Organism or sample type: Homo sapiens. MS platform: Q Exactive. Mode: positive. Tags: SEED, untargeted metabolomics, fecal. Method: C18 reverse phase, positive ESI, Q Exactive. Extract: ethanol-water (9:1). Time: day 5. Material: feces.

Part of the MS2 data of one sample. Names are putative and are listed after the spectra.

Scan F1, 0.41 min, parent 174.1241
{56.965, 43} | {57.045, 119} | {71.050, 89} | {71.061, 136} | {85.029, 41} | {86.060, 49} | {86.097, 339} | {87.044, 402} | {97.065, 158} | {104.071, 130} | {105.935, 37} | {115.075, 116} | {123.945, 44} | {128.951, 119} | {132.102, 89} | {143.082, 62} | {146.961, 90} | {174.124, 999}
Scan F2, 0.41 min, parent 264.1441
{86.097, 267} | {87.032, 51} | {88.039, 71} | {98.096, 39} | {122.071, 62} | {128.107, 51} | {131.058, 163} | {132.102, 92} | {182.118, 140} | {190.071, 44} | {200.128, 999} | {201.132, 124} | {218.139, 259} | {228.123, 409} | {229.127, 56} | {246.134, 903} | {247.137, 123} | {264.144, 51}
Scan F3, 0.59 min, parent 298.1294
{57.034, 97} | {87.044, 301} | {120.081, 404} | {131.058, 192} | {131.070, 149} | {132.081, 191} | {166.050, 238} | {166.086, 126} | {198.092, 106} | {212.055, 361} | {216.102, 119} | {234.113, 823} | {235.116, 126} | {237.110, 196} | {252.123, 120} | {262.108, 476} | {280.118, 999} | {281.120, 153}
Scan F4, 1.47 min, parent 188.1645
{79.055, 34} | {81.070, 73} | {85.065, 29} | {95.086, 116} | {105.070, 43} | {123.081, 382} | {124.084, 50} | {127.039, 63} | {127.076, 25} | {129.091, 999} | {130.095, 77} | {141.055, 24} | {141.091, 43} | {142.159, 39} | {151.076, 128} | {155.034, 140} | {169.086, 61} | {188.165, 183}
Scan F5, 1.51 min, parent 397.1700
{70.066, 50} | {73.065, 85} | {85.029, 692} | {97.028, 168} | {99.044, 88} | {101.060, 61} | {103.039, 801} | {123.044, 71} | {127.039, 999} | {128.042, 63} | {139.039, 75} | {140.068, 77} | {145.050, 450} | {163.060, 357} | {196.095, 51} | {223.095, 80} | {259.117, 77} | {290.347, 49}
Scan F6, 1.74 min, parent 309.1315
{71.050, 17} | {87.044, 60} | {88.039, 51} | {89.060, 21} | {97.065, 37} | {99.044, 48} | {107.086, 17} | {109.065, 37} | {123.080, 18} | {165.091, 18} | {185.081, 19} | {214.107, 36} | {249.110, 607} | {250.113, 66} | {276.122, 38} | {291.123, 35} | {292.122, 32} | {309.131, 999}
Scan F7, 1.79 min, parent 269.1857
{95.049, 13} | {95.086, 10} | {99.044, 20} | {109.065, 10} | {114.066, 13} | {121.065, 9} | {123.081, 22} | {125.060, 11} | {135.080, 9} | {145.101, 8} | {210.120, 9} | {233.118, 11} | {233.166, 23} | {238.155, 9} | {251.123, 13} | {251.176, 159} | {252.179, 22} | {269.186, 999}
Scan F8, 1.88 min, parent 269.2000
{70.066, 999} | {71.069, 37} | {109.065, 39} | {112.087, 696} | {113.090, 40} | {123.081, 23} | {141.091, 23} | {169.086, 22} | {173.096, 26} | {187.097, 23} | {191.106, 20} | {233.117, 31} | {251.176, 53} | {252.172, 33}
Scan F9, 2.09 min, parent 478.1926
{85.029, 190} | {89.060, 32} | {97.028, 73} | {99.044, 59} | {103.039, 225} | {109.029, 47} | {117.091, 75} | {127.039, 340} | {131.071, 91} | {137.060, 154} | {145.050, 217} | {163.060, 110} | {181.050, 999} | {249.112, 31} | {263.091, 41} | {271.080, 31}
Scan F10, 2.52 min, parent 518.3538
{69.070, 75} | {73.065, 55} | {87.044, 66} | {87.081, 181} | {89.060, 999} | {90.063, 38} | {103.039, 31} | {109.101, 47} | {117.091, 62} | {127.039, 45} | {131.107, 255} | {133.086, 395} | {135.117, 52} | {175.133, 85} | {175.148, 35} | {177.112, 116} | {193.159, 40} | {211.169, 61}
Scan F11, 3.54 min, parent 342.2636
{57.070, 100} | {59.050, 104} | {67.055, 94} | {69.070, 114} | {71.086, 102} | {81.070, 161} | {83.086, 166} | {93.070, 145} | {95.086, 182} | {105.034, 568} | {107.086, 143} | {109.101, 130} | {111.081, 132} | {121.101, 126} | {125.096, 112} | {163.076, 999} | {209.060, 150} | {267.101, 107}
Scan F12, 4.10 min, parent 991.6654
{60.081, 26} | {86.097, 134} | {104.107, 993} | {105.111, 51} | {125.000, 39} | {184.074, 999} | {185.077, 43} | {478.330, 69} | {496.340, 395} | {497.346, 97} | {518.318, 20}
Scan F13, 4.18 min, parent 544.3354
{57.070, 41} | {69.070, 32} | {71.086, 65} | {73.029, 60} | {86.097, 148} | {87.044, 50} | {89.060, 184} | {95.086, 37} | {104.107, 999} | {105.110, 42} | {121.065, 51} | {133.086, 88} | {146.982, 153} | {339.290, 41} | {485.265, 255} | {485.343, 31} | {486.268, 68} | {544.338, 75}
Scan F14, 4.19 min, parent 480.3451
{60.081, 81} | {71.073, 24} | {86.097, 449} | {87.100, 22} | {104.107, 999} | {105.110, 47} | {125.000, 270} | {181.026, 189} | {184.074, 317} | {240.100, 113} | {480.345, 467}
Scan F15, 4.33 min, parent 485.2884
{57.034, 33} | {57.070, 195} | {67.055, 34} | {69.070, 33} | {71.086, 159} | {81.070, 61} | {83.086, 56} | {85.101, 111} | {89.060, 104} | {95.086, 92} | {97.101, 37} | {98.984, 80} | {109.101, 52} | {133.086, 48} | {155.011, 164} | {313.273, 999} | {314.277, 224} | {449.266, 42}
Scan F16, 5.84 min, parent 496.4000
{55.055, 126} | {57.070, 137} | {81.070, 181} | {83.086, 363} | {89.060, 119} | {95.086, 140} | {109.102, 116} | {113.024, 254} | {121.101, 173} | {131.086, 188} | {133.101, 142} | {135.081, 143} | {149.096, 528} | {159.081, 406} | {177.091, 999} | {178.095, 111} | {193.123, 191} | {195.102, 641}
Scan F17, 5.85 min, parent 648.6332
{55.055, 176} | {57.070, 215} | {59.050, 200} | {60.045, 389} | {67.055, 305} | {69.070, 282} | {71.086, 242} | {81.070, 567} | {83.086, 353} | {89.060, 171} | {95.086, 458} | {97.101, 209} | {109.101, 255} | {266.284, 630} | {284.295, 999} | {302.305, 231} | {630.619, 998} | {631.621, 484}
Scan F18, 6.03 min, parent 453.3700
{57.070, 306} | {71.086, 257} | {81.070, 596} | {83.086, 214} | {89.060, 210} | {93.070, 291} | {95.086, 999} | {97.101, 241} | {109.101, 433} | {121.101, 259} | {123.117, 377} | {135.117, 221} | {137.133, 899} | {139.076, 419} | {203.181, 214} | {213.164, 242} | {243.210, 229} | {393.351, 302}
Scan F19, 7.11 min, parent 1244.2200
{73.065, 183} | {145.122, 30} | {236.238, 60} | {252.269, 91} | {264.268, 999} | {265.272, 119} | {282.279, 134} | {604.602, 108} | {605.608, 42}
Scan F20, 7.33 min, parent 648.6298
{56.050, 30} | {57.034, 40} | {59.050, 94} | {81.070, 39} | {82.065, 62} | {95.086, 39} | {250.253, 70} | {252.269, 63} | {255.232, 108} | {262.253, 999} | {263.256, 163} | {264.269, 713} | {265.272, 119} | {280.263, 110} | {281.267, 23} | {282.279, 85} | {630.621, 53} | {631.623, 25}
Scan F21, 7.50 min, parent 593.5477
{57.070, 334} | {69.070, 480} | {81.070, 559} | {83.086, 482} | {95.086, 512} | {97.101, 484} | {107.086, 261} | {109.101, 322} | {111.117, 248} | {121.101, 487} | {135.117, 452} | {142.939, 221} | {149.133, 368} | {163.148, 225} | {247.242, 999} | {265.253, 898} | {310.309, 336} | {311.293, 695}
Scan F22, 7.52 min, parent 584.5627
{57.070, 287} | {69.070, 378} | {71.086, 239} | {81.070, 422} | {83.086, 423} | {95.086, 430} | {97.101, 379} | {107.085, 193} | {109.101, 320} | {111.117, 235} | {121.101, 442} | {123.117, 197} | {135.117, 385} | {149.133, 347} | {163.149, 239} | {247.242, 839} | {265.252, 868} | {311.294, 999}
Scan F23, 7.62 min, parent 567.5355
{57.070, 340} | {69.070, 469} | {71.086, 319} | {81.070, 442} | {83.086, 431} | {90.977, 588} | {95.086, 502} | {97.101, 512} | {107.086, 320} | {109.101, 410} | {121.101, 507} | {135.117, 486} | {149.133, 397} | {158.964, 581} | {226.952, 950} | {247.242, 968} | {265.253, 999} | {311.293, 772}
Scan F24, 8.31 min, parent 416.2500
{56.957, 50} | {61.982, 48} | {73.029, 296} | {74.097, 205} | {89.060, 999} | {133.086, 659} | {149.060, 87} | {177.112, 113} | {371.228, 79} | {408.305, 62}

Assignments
F1 (174.1241): Likely formula C7H15N3O2 ([M+H]+, ion C7H16N3O2+).
Fragment ions: 57.045 = C2H5N2+; 71.050 = C4H7O+; 71.061 = C3H7N2+; 85.029 = C4H5O2+; 86.060 = C4H8NO+; 86.097 = C5H12N+; 87.044 = C4H7O2+; 97.065 = C6H9O+; 104.071 = C4H10NO2+; 115.075 = C6H11O2+; 132.102 = C6H14NO2+; 143.082 = C6H11N2O2+; 174.124 = C7H16N3O2+ (precursor)
Candidates for C7H15N3O2 [M+H]+, with the chance of each: 22% CN=C(NC)NCCCC(=O)O (in silico); 78% not listed
F2 (264.1441): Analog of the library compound (CC(C)(C)C(N)C(=O)OCC(=O)C(O)C(O)C(O)CO); mass difference -30.0106, -CH2O. So [M+H]+ of C11H21NO6. The scaffold is a hypothesis.
Fragment ions: 86.097 = C5H12N+; 98.096 = C6H12N+; 128.107 = C7H14NO+; 132.102 = C6H14NO2+; 182.118 = C10H16NO2+; 200.128 = C10H18NO3+; 218.139 = C10H20NO4+; 228.123 = C11H18NO4+; 246.134 = C11H20NO5+; 264.144 = C11H22NO6+ (precursor)
F3 (298.1294): Likely formula C14H19NO6 ([M+H]+, ion C14H20NO6+).
Fragment ions: 57.034 = C3H5O+; 87.044 = C4H7O2+; 120.081 = C8H10N+; 131.070 = C6H11O3+; 132.081 = C9H10N+; 166.050 = C8H8NO3+; 166.086 = C9H12NO2+; 198.092 = C13H12NO+; 212.055 = C9H10NO5+; 216.102 = C13H14NO2+; 234.113 = C13H16NO3+; 252.123 = C13H18NO4+; 262.108 = C14H16NO4+; 280.118 = C14H18NO5+
Candidates for C14H19NO6 [M+H]+, with the chance of each: 24% O=C(O)C(Cc1ccccc1)NCC1(O)OCC(O)C1O; 19% O=C(O)C(Cc1ccccc1)NCC(=O)C(O)C(O)CO; 57% not listed
F4 (188.1645): Likely formula C10H22NO2 ([M]+, ion C10H22NO2+).
Fragment ions: 81.070 = C6H9+; 95.086 = C7H11+; 129.091 = C7H13O2+; 188.165 = C10H22NO2+ (precursor)
Candidates for C10H22NO2 [M]+, with the chance of each: 16% trimethyl-[2-(3-methylbutanoyloxy)ethyl]azanium, CC(C)CC(=O)OCC[N+](C)(C)C; 8% trimethyl(2-pentanoyloxyethyl)azanium, CCCCC(=O)OCC[N+](C)(C)C; 76% not listed
F5 (397.1700): Likely formula C16H28O11 ([M+H]+, ion C16H29O11+).
Fragment ions: 73.065 = C4H9O+; 85.029 = C4H5O2+; 97.028 = C5H5O2+; 99.044 = C5H7O2+; 101.060 = C5H9O2+; 103.039 = C4H7O3+; 123.044 = C7H7O2+; 127.039 = C6H7O3+; 139.039 = C7H7O3+; 145.050 = C6H9O4+; 163.060 = C6H11O5+; 259.117 = C12H19O6+
F6 (309.1315): Likely formula C14H22O6 ([M+Na]+, ion C14H22NaO6+).
Fragment ions: 87.044 = C4H7O2+; 97.065 = C6H9O+; 99.044 = C5H7O2+; 109.065 = C7H9O+; 249.110 = C12H18NaO4+; 309.131 = C14H22NaO6+ (precursor)
F7 (269.1857): Likely formula C14H24N2O3 ([M+H]+, ion C14H25N2O3+).
Fragment ions: 95.049 = C6H7O+; 95.086 = C7H11+; 99.044 = C5H7O2+; 109.065 = C7H9O+; 121.065 = C8H9O+; 123.081 = C8H11O+; 125.060 = C7H9O2+; 135.080 = C9H11O+; 145.101 = C11H13+; 233.166 = C14H21N2O+; 251.176 = C14H23N2O2+; 269.186 = C14H25N2O3+ (precursor)
F8 (269.2000): Unknown.
F9 (478.1926): Likely formula C20H28O12 ([M+NH4]+, ion C20H32NO12+).
Fragment ions: 85.029 = C4H5O2+; 97.028 = C5H5O2+; 99.044 = C5H7O2+; 103.039 = C4H7O3+; 109.029 = C6H5O2+; 117.091 = C6H13O2+; 127.039 = C6H7O3+; 131.071 = C6H11O3+; 137.060 = C8H9O2+; 145.050 = C6H9O4+; 163.060 = C6H11O5+; 181.050 = C9H9O4+
F10 (518.3538): Likely formula C23H48O11 ([M+NH4]+, ion C23H52NO11+).
Fragment ions: 69.070 = C5H9+; 73.065 = C4H9O+; 87.044 = C4H7O2+; 87.081 = C5H11O+; 89.060 = C4H9O2+; 109.101 = C8H13+; 117.091 = C6H13O2+; 127.039 = C6H7O3+; 131.107 = C7H15O2+; 133.086 = C6H13O3+; 135.117 = C10H15+; 175.133 = C9H19O3+; 177.112 = C8H17O4+; 193.159 = C13H21O+; 211.169 = C13H23O2+
Candidates for C23H48O11 [M+NH4]+, with the chance of each: 22% CCCOCCOCCOCCOCCOCCOCCOCCOCCOCCOCCO; 18% CC(C)OCCOCCOCCOCCOCCOCCOCCOCCOCCOCCO; 60% not listed
F11 (342.2636): The ion is C19H36NO4+.
Fragment ions: 57.070 = C4H9+; 59.050 = C3H7O+; 67.055 = C5H7+; 69.070 = C5H9+; 71.086 = C5H11+; 81.070 = C6H9+; 83.086 = C6H11+; 93.070 = C7H9+; 95.086 = C7H11+; 105.034 = C7H5O+; 107.086 = C8H11+; 109.101 = C8H13+; 111.081 = C7H11O+; 121.101 = C9H13+; 125.096 = C8H13O+; 163.076 = C10H11O2+
F12 (991.6654): The ion is C48H101N2O14P2+.
Fragment ions: 86.097 = C5H12N+; 104.107 = C5H14NO+; 184.074 = C5H15NO4P+
F13 (544.3354): Level 3: C26H52NO7P | [M+Na]+ | LPC 18:1 or isomer. Double-bond position and branching are not determined.
Fragment ions: 86.097 = C5H12N+; 95.086 = C7H11+; 104.107 = C5H14NO+; 146.982 = C2H5NaO4P+; 339.290 = C21H39O3+; 485.265 = C23H43NaO7P+; 544.338 = C26H52NNaO7P+ (precursor)
F14 (480.3451): The ion is C24H51NO6P+.
Fragment ions: 60.081 = C3H10N+; 86.097 = C5H12N+; 104.107 = C5H14NO+; 125.000 = C2H6O4P+; 181.026 = C5H10O5P+; 184.074 = C5H15NO4P+; 240.100 = C8H19NO5P+; 480.345 = C24H51NO6P+ (precursor)
F15 (485.2884): Tentative: LPG 16:0 (C22H45O9P, [M+H]+). The spectrum gives chain length, not branching or attachment site.
Fragment ions: 109.101 = C8H13+; 155.011 = C3H8O5P+; 313.273 = C19H37O3+; 449.266 = C22H42O7P+
F16 (496.4000): Likely formula C29H50O5 ([M+NH4]+, ion C29H54NO5+).
Fragment ions: 55.055 = C4H7+; 57.070 = C4H9+; 81.070 = C6H9+; 83.086 = C6H11+; 95.086 = C7H11+; 109.102 = C8H13+; 113.024 = C5H5O3+; 121.101 = C9H13+; 131.086 = C10H11+; 133.101 = C10H13+; 135.081 = C9H11O+; 149.096 = C10H13O+; 159.081 = C11H11O+; 177.091 = C11H13O2+; 193.123 = C12H17O2+; 195.102 = C11H15O3+
F17 (648.6332): Likely formula C42H81NO3 ([M+H]+, ion C42H82NO3+). Class: Sphingolipids.
Fragment ions: 55.055 = C4H7+; 57.070 = C4H9+; 59.050 = C3H7O+; 60.045 = C2H6NO+; 67.055 = C5H7+; 69.070 = C5H9+; 71.086 = C5H11+; 81.070 = C6H9+; 83.086 = C6H11+; 95.086 = C7H11+; 97.101 = C7H13+; 109.101 = C8H13+; 266.284 = C18H36N+; 284.295 = C18H38NO+; 302.305 = C18H40NO2+; 630.619 = C42H80NO2+
F18 (453.3700): The ion is C31H49O2+.
Fragment ions: 57.070 = C4H9+; 71.086 = C5H11+; 81.070 = C6H9+; 83.086 = C6H11+; 93.070 = C7H9+; 95.086 = C7H11+; 97.101 = C7H13+; 109.101 = C8H13+; 121.101 = C9H13+; 123.117 = C9H15+; 135.117 = C10H15+; 137.133 = C10H17+; 139.076 = C8H11O2+; 203.181 = C15H23+; 213.164 = C16H21+; 243.210 = C18H27+; 393.351 = C29H45+
F19 (1244.2200): The ion is C80H159N2O6+. Class: Sphingolipids.
Fragment ions: 73.065 = C4H9O+; 236.238 = C16H30N+; 252.269 = C17H34N+; 264.268 = C18H34N+; 282.279 = C18H36NO+
F20 (648.6298): Fragments are those of a ceramide. Mass fits Cer 42:2;O2, C42H81NO3, as [M+H]+. Sum composition; the individual chains are not resolved.
Fragment ions: 57.034 = C3H5O+; 59.050 = C3H7O+; 82.065 = C5H8N+; 250.253 = C17H32N+; 252.269 = C17H34N+; 255.232 = C16H31O2+; 262.253 = C18H32N+; 264.269 = C18H34N+; 280.263 = C18H34NO+; 282.279 = C18H36NO+; 630.621 = C42H80NO2+
F21 (593.5477): The ion is C38H73O4+.
Fragment ions: 57.070 = C4H9+; 69.070 = C5H9+; 81.070 = C6H9+; 83.086 = C6H11+; 95.086 = C7H11+; 97.101 = C7H13+; 107.086 = C8H11+; 109.101 = C8H13+; 111.117 = C8H15+; 121.101 = C9H13+; 135.117 = C10H15+; 149.133 = C11H17+; 163.148 = C12H19+; 247.242 = C18H31+; 265.253 = C18H33O+; 311.293 = C20H39O2+
F22 (584.5627): Likely formula C36H70O4 ([M+NH4]+, ion C36H74NO4+). Class: Fatty Acyls.
Fragment ions: 57.070 = C4H9+; 69.070 = C5H9+; 71.086 = C5H11+; 81.070 = C6H9+; 83.086 = C6H11+; 95.086 = C7H11+; 97.101 = C7H13+; 107.085 = C8H11+; 109.101 = C8H13+; 111.117 = C8H15+; 121.101 = C9H13+; 123.117 = C9H15+; 135.117 = C10H15+; 149.133 = C11H17+; 163.149 = C12H19+; 247.242 = C18H31+; 265.252 = C18H33O+; 311.294 = C20H39O2+
F23 (567.5355): The ion is C36H71O4+.
Fragment ions: 57.070 = C4H9+; 69.070 = C5H9+; 71.086 = C5H11+; 81.070 = C6H9+; 83.086 = C6H11+; 95.086 = C7H11+; 97.101 = C7H13+; 107.086 = C8H11+; 109.101 = C8H13+; 121.101 = C9H13+; 135.117 = C10H15+; 149.133 = C11H17+; 247.242 = C18H31+; 265.253 = C18H33O+; 311.293 = C20H39O2+
F24 (416.2500): The ion is C17H38NO10+.
Fragment ions: 73.029 = C3H5O2+; 89.060 = C4H9O2+; 133.086 = C6H13O3+; 149.060 = C9H9O2+; 177.112 = C8H17O4+; 371.228 = C16H35O9+
